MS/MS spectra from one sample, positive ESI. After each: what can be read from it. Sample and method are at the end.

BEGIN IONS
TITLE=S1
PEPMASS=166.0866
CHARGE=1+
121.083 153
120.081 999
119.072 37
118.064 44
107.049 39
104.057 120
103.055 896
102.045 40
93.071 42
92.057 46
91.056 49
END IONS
Putatively Phenylalanine (C9H11NO2, [M+H]+): c1ccc(CC(N)C(=O)O)cc1 A positional isomer or stereoisomer could give the same spectrum. Compound class: Organic acids and derivatives > Carboxylic acids and derivatives. RT = 0.8 min.
Peak assignments: 93.071 C7H9+ (piece *Cc1ccccc1); 103.055 C8H7+ (loss of CH5NO2); 107.049 C7H7O+ (loss of C2H5NO); 118.064 C8H8N+ (loss of CH4O2); 120.081 C8H10N+ phenylalanine immonium

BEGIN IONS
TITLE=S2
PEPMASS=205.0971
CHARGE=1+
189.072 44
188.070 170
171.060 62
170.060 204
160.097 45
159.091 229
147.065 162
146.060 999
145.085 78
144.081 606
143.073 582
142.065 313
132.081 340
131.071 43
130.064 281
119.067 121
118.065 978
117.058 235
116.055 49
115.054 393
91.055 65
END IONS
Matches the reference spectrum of Tryptophan. Formula C11H12N2O2, ion [M+H]+, structure NC(Cc1c[nH]c2ccccc12)C(=O)O. No standard was run, so an isomer is possible. Compound class: Organoheterocyclic compounds > Indoles and derivatives. RT = 2.4 min.
Peak assignments: 91.055 C7H7+; 115.054 C9H7+ (loss of C2H6N2O2); 118.065 C8H8N+ (piece *c1c[nH]c2ccccc12); 130.064 C9H8N+ indolylmethyl (quinolinium); 132.081 C9H10N+ (piece *Cc1c[nH]c2ccccc12); 142.065 C10H8N+ (loss of CH5NO2); 144.081 C10H10N+ (loss of CH3NO2); 146.060 C9H8NO+ (loss of C2H5NO); 159.091 C10H11N2+ tryptophan immonium; 170.060 C11H8NO+ (loss of H2O + NH3); 188.070 C11H10NO2+ (loss of NH3)

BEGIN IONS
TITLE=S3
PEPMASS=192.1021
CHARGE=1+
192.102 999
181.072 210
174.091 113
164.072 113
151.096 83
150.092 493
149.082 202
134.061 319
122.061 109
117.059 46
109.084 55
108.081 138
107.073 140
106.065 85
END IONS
Composition C11H14NO2+; not identified further. RT = 3.2 min.
Peak assignments: 106.065 C7H8N+ (loss of C4H6O2); 108.081 C7H10N+ (loss of C4H4O2); 122.061 C7H8NO+ (loss of C4H6O); 134.061 C8H8NO+ (loss of C3H6O); 150.092 C9H12NO+ (loss of C2H2O); 164.072 C9H10NO2+ (loss of C2H4); 174.091 C11H12NO+ (loss of H2O); 192.102 precursor

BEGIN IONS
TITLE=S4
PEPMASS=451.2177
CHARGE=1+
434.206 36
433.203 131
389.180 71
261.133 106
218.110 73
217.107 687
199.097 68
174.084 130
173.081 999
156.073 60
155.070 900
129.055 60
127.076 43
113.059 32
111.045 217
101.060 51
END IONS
Ion C20H35O11+, likely [M+H]+ of C20H34O11; structure open. Class: Carboxylic acids and derivatives. RT = 4.7 min.
Peak assignments: 101.060 C5H9O2+; 111.045 C6H7O2+; 127.076 C7H11O2+; 129.055 C6H9O3+; 155.070 C8H11O3+; 173.081 C8H13O4+; 199.097 C10H15O4+; 217.107 C10H17O5+; 261.133 C12H21O6+; 389.180 C18H29O9+ (loss of C2H6O2); 433.203 C20H33O10+ (loss of H2O)
Chance of each structure for C20H34O11 [M+H]+: 0.08 O=C(O)CCCCC(=O)OCCOCCOC(=O)CCCCC(=O)OCCOCCO (in silico); 0.06 O=C(CCCCC(=O)OCCOCCOC(=O)CCCCC(=O)OCCO)OCCO (in silico); 0.86 none of these

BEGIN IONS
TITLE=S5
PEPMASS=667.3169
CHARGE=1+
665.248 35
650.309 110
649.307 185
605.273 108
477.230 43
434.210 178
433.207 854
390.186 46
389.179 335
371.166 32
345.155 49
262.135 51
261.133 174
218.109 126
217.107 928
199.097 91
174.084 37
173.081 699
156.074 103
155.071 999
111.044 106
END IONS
Ion C30H51O16+, likely [M+H]+ of C30H50O16; structure open. Class: Carboxylic acids and derivatives. RT = 5.6 min.
Peak assignments: 111.044 C6H7O2+; 155.071 C8H11O3+; 173.081 C8H13O4+; 199.097 C10H15O4+; 217.107 C10H17O5+; 261.133 C12H21O6+; 345.155 C16H25O8+; 389.179 C18H29O9+; 433.207 C20H33O10+; 477.230 C22H37O11+; 605.273 C28H45O14+ (loss of C2H6O2); 649.307 C30H49O15+ (loss of H2O)

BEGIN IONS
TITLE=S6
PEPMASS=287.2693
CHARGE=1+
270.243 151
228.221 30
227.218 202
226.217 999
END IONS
Ion C16H35N2O2+, likely [M+H]+ of C16H34N2O2; structure open. RT = 6.0 min.
Peak assignments: 226.217 C14H28NO+ (loss of C2H7NO); 270.243 C16H32NO2+ (loss of NH3)
Chance of each structure for C16H34N2O2 [M+H]+: 0.47 N-[2-(2-hydroxyethylamino)ethyl]dodecanamide, CCCCCCCCCCCC(=O)NCCNCCO; 0.05 N-(2-aminoethyl)-N-(2-hydroxyethyl)dodecanamide, CCCCCCCCCCCC(=O)N(CCN)CCO; 0.48 none of these

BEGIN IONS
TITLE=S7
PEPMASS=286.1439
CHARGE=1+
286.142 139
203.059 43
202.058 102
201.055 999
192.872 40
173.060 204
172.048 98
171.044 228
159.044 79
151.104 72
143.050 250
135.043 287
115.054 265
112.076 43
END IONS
C17H19NO3, seen as [M+H]+. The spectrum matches Piperine, O=C(C=CC=Cc1ccc2c(c1)OCO2)N1CCCCC1 (MSI level 2). Compound class: Alkaloids and derivatives. RT = 6.6 min.
Peak assignments: 112.076 C6H10NO+ (piece *C(=O)N1CCCCC1); 115.054 C9H7+; 135.043 C8H7O2+; 143.050 C10H7O+; 159.044 C10H7O2+; 171.044 C11H7O2+; 173.060 C11H9O2+ (piece *C=CC=Cc1ccc2c(c1)OCO2); 201.055 C12H9O3+ (piece *C(=O)C=CC=Cc1ccc2c(c1)OCO2); 286.142 precursor

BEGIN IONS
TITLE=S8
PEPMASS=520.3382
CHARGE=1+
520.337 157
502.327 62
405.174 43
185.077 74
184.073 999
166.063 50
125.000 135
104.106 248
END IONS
Lipid: LPC 18:2 (C26H50NO7P, [M+H]+). The chain is known only by its carbons and double bonds. RT = 7.5 min.
Peak assignments: 104.106 C5H14NO+; 125.000 C2H6O4P+; 166.063 C5H13NO3P+; 184.073 C5H15NO4P+; 502.327 C26H49NO6P+ (loss of H2O); 520.337 precursor

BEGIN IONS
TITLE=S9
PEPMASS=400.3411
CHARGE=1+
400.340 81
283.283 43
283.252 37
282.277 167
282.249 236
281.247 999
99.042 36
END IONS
Ion C23H46NO4+, likely [M]+ of C23H46NO4; structure open. RT = 7.6 min.
Peak assignments: 281.247 C18H33O2+; 282.277 C18H36NO+; 400.340 precursor
Chance of each structure for C23H46NO4 [M]+: 0.25 CCCCCCC=CCCCCCCCC(=O)OCC[N+](C)(CCO)CCO; 0.09 2-[(3S)-3-acetyloxyhexadecanoyl]oxyethyl-trimethylazanium, CCCCCCCCCCCCCC(CC(=O)OCC[N+](C)(C)C)OC(C)=O; 0.66 none of these

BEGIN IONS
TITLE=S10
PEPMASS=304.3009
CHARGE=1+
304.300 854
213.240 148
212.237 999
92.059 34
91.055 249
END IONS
Benzododecinium, CCCCCCCCCCCC[N+](C)(C)Cc1ccccc1 or a close isomer (C21H38N, [M]+). Class: Benzene and substituted derivatives. RT = 7.6 min.
Peak assignments: 91.055 C7H7+; 212.237 C14H30N+ (loss of C7H8); 304.300 precursor
Chance of each structure for C21H38N [M]+: 0.97 Benzododecinium, CCCCCCCCCCCC[N+](C)(C)Cc1ccccc1; 0.03 none of these

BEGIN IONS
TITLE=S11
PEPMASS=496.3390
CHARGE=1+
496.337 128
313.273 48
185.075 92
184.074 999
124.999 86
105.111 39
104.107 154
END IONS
Fragments are those of a lysophosphatidylcholine. Mass fits LPC 16:0, C24H50NO7P, as [M+H]+. RT = 7.8 min.
Peak assignments: 104.107 C5H14NO+; 124.999 C2H6O4P+; 313.273 C19H37O3+; 496.337 precursor

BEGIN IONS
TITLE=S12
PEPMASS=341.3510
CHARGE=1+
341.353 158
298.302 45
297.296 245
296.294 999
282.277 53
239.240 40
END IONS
Ion C21H45N2O+, likely [M+H]+ of C21H44N2O; structure open. Class: Fatty Acyls. RT = 7.8 min.
Peak assignments: 282.277 C18H36NO+ (loss of C3H9N); 296.294 C19H38NO+ (loss of C2H7N); 341.353 precursor
Chance of each structure for C21H44N2O [M+H]+: 0.42 N-[3-(dimethylamino)propyl]hexadecanamide, CCCCCCCCCCCCCCCC(=O)NCCCN(C)C; 0.05 N-[2-(dimethylamino)ethyl]-N-methylhexadecanamide, CCCCCCCCCCCCCCCC(=O)N(C)CCN(C)C; 0.04 N-[2-(dimethylamino)ethyl]heptadecanamide, CCCCCCCCCCCCCCCCC(=O)NCCN(C)C; 0.49 none of these

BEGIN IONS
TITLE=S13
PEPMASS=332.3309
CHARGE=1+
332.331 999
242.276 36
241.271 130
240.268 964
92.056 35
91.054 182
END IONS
Benzyl-dimethyl-tetradecylammonium, CCCCCCCCCCCCCC[N+](C)(C)Cc1ccccc1 or a close isomer (C23H42N, [M]+). Class: Benzene and substituted derivatives. RT = 8.4 min.
Peak assignments: 91.054 C7H7+; 240.268 C16H34N+ (loss of C7H8); 332.331 precursor
Chance of each structure for C23H42N [M]+: 0.97 Benzyl-dimethyl-tetradecylammonium, CCCCCCCCCCCCCC[N+](C)(C)Cc1ccccc1; 0.03 none of these

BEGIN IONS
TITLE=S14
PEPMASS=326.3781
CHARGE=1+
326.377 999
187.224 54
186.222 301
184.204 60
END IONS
Didecyl-dimethylammonium, CCCCCCCCCC[N+](C)(C)CCCCCCCCCC or a close isomer (C22H48N, [M]+). Class: Organonitrogen compounds. RT = 8.8 min.
Peak assignments: 184.204 C12H26N+; 186.222 C12H28N+; 326.377 precursor
Chance of each structure for C22H48N [M]+: 0.96 Didecyl-dimethylammonium, CCCCCCCCCC[N+](C)(C)CCCCCCCCCC; 0.04 none of these

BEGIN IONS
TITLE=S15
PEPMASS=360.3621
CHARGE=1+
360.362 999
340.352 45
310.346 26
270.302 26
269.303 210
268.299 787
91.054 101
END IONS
Cetalkonium, CCCCCCCCCCCCCCCC[N+](C)(C)Cc1ccccc1 or a close isomer (C25H46N, [M]+). Class: Benzene and substituted derivatives. RT = 9.1 min.
Peak assignments: 91.054 C7H7+; 268.299 C18H38N+ (loss of C7H8); 360.362 precursor
Chance of each structure for C25H46N [M]+: 0.94 Cetalkonium, CCCCCCCCCCCCCCCC[N+](C)(C)Cc1ccccc1; 0.06 none of these

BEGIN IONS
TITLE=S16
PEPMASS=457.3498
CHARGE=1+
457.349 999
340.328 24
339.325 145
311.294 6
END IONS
Ion C24H50NaO6+, likely [M+Na]+ of C24H50O6; structure open. Class: Organooxygen compounds. This ion alone may not settle the call. RT = 9.7 min.
Peak assignments: 339.325 C22H43O2+; 457.349 precursor

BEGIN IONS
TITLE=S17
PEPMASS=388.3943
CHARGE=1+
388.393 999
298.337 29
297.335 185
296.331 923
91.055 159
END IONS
N-Benzyldimethylstearyl ammonium, CCCCCCCCCCCCCCCCCC[N+](C)(C)Cc1ccccc1 or a close isomer (C27H50N, [M]+). Class: Benzene and substituted derivatives. RT = 9.9 min.
Peak assignments: 91.055 C7H7+; 296.331 C20H42N+ (loss of C7H8); 388.393 precursor
Chance of each structure for C27H50N [M]+: 0.94 N-Benzyldimethylstearyl ammonium, CCCCCCCCCCCCCCCCCC[N+](C)(C)Cc1ccccc1; 0.06 none of these

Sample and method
Source given for the study: Homo sapiens
Mass spectrometer: maXis
Health: no asthma
Material: child mattress dust
Project: Mattress Dust
